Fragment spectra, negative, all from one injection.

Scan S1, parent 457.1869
251.1078 107 C17H15O2-
279.1027 378 C18H15O3-
293.1555 32
294.1264 999 C19H18O3-•
457.1873 471 C25H29O8- precursor
Interpretation: Ion formula probably C25H29O8-. CE 27.5.

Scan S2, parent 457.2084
167.0713 999 C9H11O3-
457.2089 53 C22H33O10- precursor
Interpretation: Ion formula probably C22H33O10-. CE 27.5.

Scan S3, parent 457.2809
59.0139 999 C2H3O2-
71.0138 670 C3H3O2-
85.0293 34
89.0244 971 C3H5O3-
101.0245 202 C4H5O3-
113.0245 250 C5H5O3-
119.0348 242 C4H7O4-
161.0458 118 C6H9O5-
179.0564 349 C6H11O6-
277.2171 537 C18H29O2-
Interpretation: Ion formula probably C24H41O8-. CE 27.5.

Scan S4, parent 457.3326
69.0345 45 C4H5O-
109.0656 340 C7H9O-
355.3001 193 C25H39O-
357.3172 234 C25H41O-
379.3044 54
385.3069 80
385.3510 49
397.3106 644 C27H41O2-
413.3425 711 C28H45O2-
457.3326 999 C29H45O4- precursor
Interpretation: Composition C29H45O4-; not identified further. CE 27.5.

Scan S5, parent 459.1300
205.0507 306 C11H9O4-
233.0454 999 C12H9O5-
263.0558 34
339.0874 164 C19H15O6-
459.1299 548 C23H23O10- precursor
Interpretation: C23H23O10-; most likely C23H24O10 as [M-H]-. No structure assigned. CE 27.5.

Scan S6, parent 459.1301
61.9883 45
191.0351 116 C10H7O4-
203.0352 44 C11H7O4-
205.0508 228 C11H9O4-
233.0455 999 C12H9O5-
245.0451 56 C13H9O5-
263.0560 259 C13H11O6-
339.0868 157 C19H15O6-
369.0983 37
459.1300 553 C23H23O10- precursor
Interpretation: C23H23O10-; most likely C23H24O10 as [M-H]-. No structure assigned. CE 27.5.

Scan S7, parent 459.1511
59.0139 280 C2H3O2-
71.0139 90 C3H3O2-
124.0167 182 C6H4O3-•
125.0245 490 C6H5O3-
149.9962 229
151.0037 114
161.0455 57 C6H9O5-
168.0065 840 C7H4O5-•
169.0142 68 C7H5O5-
459.1505 999 C20H27O12- precursor
Interpretation: C20H27O12-; most likely C20H28O12 as [M-H]-. No structure assigned. CE 27.5.

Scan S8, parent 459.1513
59.0137 42 C2H3O2-
71.0139 33
121.0296 999 C7H5O2-
135.0454 317 C8H7O2-
459.1523 48 C20H27O12- precursor
Interpretation: Composition C20H27O12-; not identified further. CE 27.5.

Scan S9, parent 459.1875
59.0139 214 C2H3O2-
71.0138 243 C3H3O2-
73.0294 90 C3H5O2-
83.0139 67 C4H3O2-
85.0295 129 C4H5O2-
101.0244 240 C4H5O3-
113.0243 126 C5H5O3-
253.1448 229 C14H21O4-
415.1982 777 C20H31O9-
459.1878 999 C21H31O11- precursor
Interpretation: C21H31O11-; most likely C21H32O11 as [M-H]-. No structure assigned. CE 27.5.

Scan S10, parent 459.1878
59.0139 94 C2H3O2-
103.0402 212 C4H7O3-
123.0453 33
139.0398 81 C7H7O3-
147.0663 120 C6H11O4-
153.0554 89 C8H9O3-
167.0713 999 C9H11O3-
169.0505 176 C8H9O4-
329.1248 142 C15H21O8-
459.1853 95 C21H31O11- precursor
Interpretation: C21H31O11-; most likely C21H32O11 as [M-H]-. No structure assigned. CE 27.5.

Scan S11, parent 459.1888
59.0139 388 C2H3O2-
71.0138 214 C3H3O2-
85.0295 69 C4H5O2-
89.0244 206 C3H5O3-
101.0244 229 C4H5O3-
113.0244 119 C5H5O3-
119.0348 67 C4H7O4-
165.0195 75
205.1234 108 C13H17O2-
459.1876 999 C21H31O11- precursor
Interpretation: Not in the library, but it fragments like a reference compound (CC(C=CC1(O)C2(C)COC1(C)CC(OC1OC(CO)C(O)C(O)C1O)C2)=CC(=O)O) offset by +15.9949 = +O. (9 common, 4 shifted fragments) That gives C21H32O11 ([M-H]-). Probably an extra oxygen (hydroxylated or oxidized form); the site is not known. The link is tentative. CE 27.5.

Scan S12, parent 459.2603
59.0139 999 C2H3O2-
71.0138 324 C3H3O2-
73.0294 86 C3H5O2-
85.0298 110 C4H5O2-
89.0244 121 C3H5O3-
101.0244 211 C4H5O3-
113.0245 156 C5H5O3-
161.0453 144 C6H9O5-
221.0668 172 C8H13O7-
399.2387 397 C21H35O7-
Interpretation: Composition C23H39O9-; not identified further. CE 27.5.

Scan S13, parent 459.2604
59.0138 999 C2H3O2-
71.0138 115 C3H3O2-
89.0244 136 C3H5O3-
101.0243 68 C4H5O3-
113.0243 60 C5H5O3-
119.0348 59 C4H7O4-
121.0293 49 C7H5O2-
179.0561 58 C6H11O6-
399.2384 177 C21H35O7-
459.2614 47 C23H39O9- precursor
Interpretation: Composition C23H39O9-; not identified further. CE 27.5.

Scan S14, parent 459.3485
343.3011 509 C24H39O-
345.3160 984 C24H41O-
389.3053 70 C25H41O3-
397.3473 999 C28H45O-
459.3480 535 C29H47O4- precursor
Interpretation: C29H47O4-; most likely C29H48O4 as [M-H]-. No structure assigned. CE 27.5.

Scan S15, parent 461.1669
167.0714 999 C9H11O3-
461.1661 79 C20H29O12- precursor
Interpretation: C20H29O12-; most likely C20H30O12 as [M-H]-. No structure assigned. CE 27.5.

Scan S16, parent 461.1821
181.0871 999 C10H13O3-
461.1821 32 C24H29O9- precursor
Interpretation: Composition C24H29O9-; not identified further. CE 27.5.

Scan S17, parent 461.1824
59.0139 999 C2H3O2-
71.0138 659 C3H3O2-
89.0245 877 C3H5O3-
160.0531 253 C10H8O2-•
190.0635 369 C11H10O3-•
266.0948 345 C17H14O3-•
281.1191 412 C18H17O3-
283.0251 690
311.1292 559 C19H19O4-
461.1814 520 C24H29O9- precursor
Interpretation: C24H29O9-; most likely C24H30O9 as [M-H]-. No structure assigned. CE 27.5.

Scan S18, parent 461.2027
59.0138 999 C2H3O2-
71.0138 367 C3H3O2-
89.0244 602 C3H5O3-
101.0244 250 C4H5O3-
113.0242 205 C5H5O3-
167.0349 631 C8H7O4-
167.0714 525 C9H11O3-
179.0563 260 C6H11O6-
299.1137 223 C14H19O7-
401.1820 650 C19H29O9-
Interpretation: Composition C21H33O11-; not identified further. CE 27.5.

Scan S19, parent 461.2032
59.0139 400 C2H3O2-
71.0138 236 C3H3O2-
89.0244 346 C3H5O3-
101.0243 209 C4H5O3-
113.0244 121 C5H5O3-
119.0348 97 C4H7O4-
191.1075 115 C12H15O2-
209.1185 178 C12H17O3-
239.1290 147 C13H19O4-
401.1819 999 C19H29O9-
Interpretation: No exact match. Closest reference: Spionoside B, CC(C=CC1(O)C2(C)COC1(C)CC(=O)C2)OC1OC(CO)C(O)C(O)C1O ([M+HCOO]- 447.1872), shifted by +14.0157 (+CH2). 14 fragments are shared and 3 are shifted. Ion C21H33O11-, neutral C20H32O9. Probably one more CH2 (methylated form or homolog); the site is not known. The scaffold is a hypothesis. CE 27.5.

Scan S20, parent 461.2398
59.0139 999 C2H3O2-
71.0138 120 C3H3O2-
89.0243 77 C3H5O3-
101.0245 81 C4H5O3-
113.0243 46 C5H5O3-
121.0294 61 C7H5O2-
161.0454 91 C6H9O5-
239.1636 32
401.2218 82
461.2464 102
Interpretation: Composition C22H37O10-; not identified further. CE 27.5.

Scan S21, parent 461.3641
60.9932 5 CHO3-
151.0401 6 C8H7O3-
345.3179 15
399.3629 54 C28H47O-
443.3530 61 C29H47O3-
461.3643 999 C29H49O4- precursor
Interpretation: C29H49O4-; most likely C29H50O4 as [M-H]-. No structure assigned. CE 27.5.
Chance of each structure for C29H50O4 [M-H]-: 0.15 CCC(CCC(C)C1CCC2C3C(CCC12C)C1(C)CCC(O)CC1(O)C3C(=O)O)C(C)C (in silico); 0.04 CCC(CCC(C)C1CCC2C(CC(=O)O)C(C3(C)CCC(O)CC3=O)CCC12C)C(C)C (in silico); 0.81 other

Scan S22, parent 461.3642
60.9931 37 CHO3-
109.0658 37 C7H9O-
343.3013 54 C24H39O-
345.3159 96 C24H41O-
399.3630 139 C28H47O-
425.3434 75 C29H45O2-
443.3535 586 C29H47O3-
461.3644 999 C29H49O4- precursor
Interpretation: C29H49O4-; most likely C29H50O4 as [M-H]-. No structure assigned. CE 27.5.
Chance of each structure for C29H50O4 [M-H]-: 0.15 CCC(CCC(C)C1CCC2C3C(CCC12C)C1(C)CCC(O)CC1(O)C3C(=O)O)C(C)C (in silico); 0.04 CCC(CCC(C)C1CCC2C(CC(=O)O)C(C3(C)CCC(O)CC3=O)CCC12C)C(C)C (in silico); 0.81 other

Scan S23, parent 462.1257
168.0302 999 C7H6NO4-
462.1257 319 C18H24NO13- precursor
Interpretation: Composition C18H24NO13-; not identified further. CE 27.5.

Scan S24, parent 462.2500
57.0345 32
83.0139 31
125.0244 999 C6H5O3-
435.2391 388 C24H35O7-
462.2484 31 C25H36NO7- precursor
Interpretation: Ion formula probably C25H36NO7-. CE 27.5.

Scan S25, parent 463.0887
135.0300 236 C4H7O5-
161.0244 365 C9H5O3-
163.0035 223
165.0192 728 C8H5O4-
169.0507 314 C8H9O4-
176.0114 197
177.0193 882 C9H5O4-
205.0140 142
218.0218 128 C11H6O5-•
327.0511 999 C17H11O7-
Interpretation: C21H19O12-; most likely C21H20O12 as [M-H]-. No structure assigned. CE 27.5.

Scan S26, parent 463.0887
59.0139 128 C2H3O2-
71.0139 136 C3H3O2-
87.0088 141 C3H3O3-
115.0037 567 C4H3O4-
125.0246 166 C6H5O3-
135.0302 219 C4H7O5-
165.0191 80 C8H5O4-
175.0247 999 C6H7O6-
177.0198 140 C9H5O4-
327.0516 268 C17H11O7-
Interpretation: Composition C21H19O12-; not identified further. CE 27.5.

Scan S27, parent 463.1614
59.0139 117 C2H3O2-
71.0138 116 C3H3O2-
85.0294 44 C4H5O2-
89.0244 45 C3H5O3-
101.0244 70 C4H5O3-
121.0295 999 C7H5O2-
135.0453 404 C8H7O2-
164.0481 127 C9H8O3-•
179.0716 110 C10H11O3-
301.0714 49 C16H13O6-
Interpretation: C23H27O10-; most likely C23H28O10 as [M-H]-. No structure assigned. CE 27.5.

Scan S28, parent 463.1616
71.0137 63 C3H3O2-
93.0346 153 C6H5O-
101.0244 113 C4H5O3-
113.0245 57 C5H5O3-
137.0245 618 C7H5O3-
181.0871 999 C10H13O3-
281.0667 685 C13H13O7-
301.0360 351 C15H9O7-
301.0709 58
463.1606 280 C23H27O10- precursor
Interpretation: Ion formula probably C23H27O10-. CE 27.5.

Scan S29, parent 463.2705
57.0345 46 C3H5O-
123.0451 130 C7H7O2-
125.0244 999 C6H5O3-
167.0349 456 C8H7O4-
193.0142 385 C9H5O5-
269.2490 31
300.0269 32
463.2708 242 C26H39O7- precursor
Interpretation: C26H39O7-; most likely C26H40O7 as [M-H]-. No structure assigned. CE 27.5.

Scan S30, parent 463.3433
119.0503 59 C8H7O-
135.0815 56 C9H11O-
137.0605 42 C8H9O2-
265.2509 28
300.0258 54
301.1257 27
401.3431 213 C27H45O2-
419.3536 350 C27H47O3-
435.3490 45 C27H47O4-
463.3436 999 C28H47O5- precursor
Interpretation: C28H47O5-; most likely C28H48O5 as [M-H]-. No structure assigned. CE 27.5.
Chance of each structure for C28H48O5 [M-H]-: 0.46 5-Thca, CC(C)CCCC(C)C1CCC2C3C(O)CC4(C(=O)O)CC(O)CCC4(C)C3CC(O)C12C; 0.10 CC(C)CCCC(C)C1CCC2C3C(O)CC4C(C(=O)O)C(O)CCC4(C)C3CC(O)C12C; 0.07 CC(CCC(C)C1CCC2C3C(O)CC4CC(O)CCC4(C)C3CC(O)C12C)C(C)C(=O)O; 0.03 CC(C)CCCC(C)C1CCC2C3C(O)C(C(=O)O)C4CC(O)CCC4(C)C3CC(O)C12C; 0.34 other

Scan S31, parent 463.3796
125.0611 14
135.0816 109 C9H11O-
421.3690 363 C27H49O3-
463.3797 999 C29H51O4- precursor
Interpretation: Composition C29H51O4-; not identified further. CE 27.5.

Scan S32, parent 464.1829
59.0137 85 C2H3O2-
122.0610 96 C7H8NO-
251.1210 74
253.1346 584 C16H17N2O-
346.1564 123 C21H20N3O2-
348.1725 452 C21H22N3O2-
360.1721 109 C22H22N3O2-
376.2037 156 C23H26N3O2-
420.1929 729 C24H26N3O4-
464.1828 999 C25H26N3O6- precursor
Interpretation: C25H26N3O6-; most likely C25H27N3O6 as [M-H]-. No structure assigned. Class: Tetrapyrroles and derivatives. CE 27.5.
Chance of each structure for C25H27N3O6 [M-H]-: 0.43 Uroerythrin, C=CC1=C(C)C(=O)N=C1C=c1[nH]c(=Cc2[nH]c(O)c(C)c2CCC(=O)O)c(CCC(=O)O)c1C; 0.23 C=CC1=C(C)C(C=c2[nH]c(=Cc3[nH]c(O)c(C)c3CCC(=O)O)c(CCC(=O)O)c2C)=NC1=O; 0.34 other

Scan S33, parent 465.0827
320.0698 67 C19H12O5-•
322.0489 140 C18H10O6-•
337.0724 160 C19H13O6-
362.0439 164
374.0440 83
389.0669 415 C22H13O7-
404.0551 91 C22H12O8-•
415.0464 87
447.0726 186 C24H15O9-
465.0829 999 C24H17O10- precursor
Interpretation: C24H17O10-; most likely C24H18O10 as [M-H]-. No structure assigned. Class: Anthracenes. CE 27.5.

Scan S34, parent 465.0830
322.0487 131 C18H10O6-•
337.0723 209 C19H13O6-
361.0728 77 C21H13O6-
362.0432 169
374.0436 110
389.0670 448 C22H13O7-
404.0535 73 C22H12O8-•
415.0438 78
447.0735 185 C24H15O9-
465.0832 999 C24H17O10- precursor
Interpretation: C24H17O10-; most likely C24H18O10 as [M-H]-. No structure assigned. CE 27.5.

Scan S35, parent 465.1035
125.0244 933 C6H5O3-
151.0038 139
175.0399 179 C10H7O3-
177.0192 242 C9H5O4-
178.9985 166
217.0506 164 C12H9O4-
241.0507 135 C14H9O4-
285.0406 667 C15H9O6-
303.0513 400 C15H11O7-
465.1016 999 C21H21O12- precursor
Interpretation: [M-H]- of C21H22O12. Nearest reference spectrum Taxifolin 7-glucoside, O=C1c2c(O)cc(OC3OC(CO)C(O)C(O)C3O)cc2OC(c2ccc(O)c(O)c2)C1O; the fit is partial, so an isomer is as likely. CE 27.5.

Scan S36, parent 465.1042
125.0244 999 C6H5O3-
149.0245 174 C8H5O3-
151.0037 218
153.0193 249 C7H5O4-
177.0193 168 C9H5O4-
178.9987 245
181.0144 182 C8H5O5-
275.0564 220 C14H11O6-
285.0405 417 C15H9O6-
303.0512 978 C15H11O7-
Interpretation: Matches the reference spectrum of Taxifolin 7-glucoside. Formula C21H22O12, ion [M-H]-, structure O=C1c2c(O)cc(OC3OC(CO)C(O)C(O)C3O)cc2OC(c2ccc(O)c(O)c2)C1O. A positional isomer or stereoisomer could give the same spectrum. (Phenylpropanoids and polyketides / Flavonoids). CE 27.5.

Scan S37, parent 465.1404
71.0138 174 C3H3O2-
101.0243 279 C4H5O3-
109.0295 268 C6H5O2-
123.0451 790 C7H7O2-
151.0398 415 C8H7O3-
163.0399 98 C9H7O3-
164.0118 338
179.0350 999 C9H7O4-
303.0874 882 C16H15O6-
465.1456 330 C22H25O11- precursor
Interpretation: C22H25O11-; most likely C22H26O11 as [M-H]-. No structure assigned. CE 27.5.

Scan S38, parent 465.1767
109.0293 228 C6H5O2-
123.0453 515 C7H7O2-
125.0245 672 C6H5O3-
131.0503 999 C9H7O-
151.0401 356 C8H7O3-
164.0115 230
167.0714 480 C9H11O3-
179.0351 582 C9H7O4-
297.1137 704 C18H17O4-
303.0873 703 C16H15O6-
Interpretation: Composition C23H29O10-; not identified further. CE 27.5.

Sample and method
Study organism: Taxus wallichiana var. chinensis
Acquired on: Q Exactive
Title: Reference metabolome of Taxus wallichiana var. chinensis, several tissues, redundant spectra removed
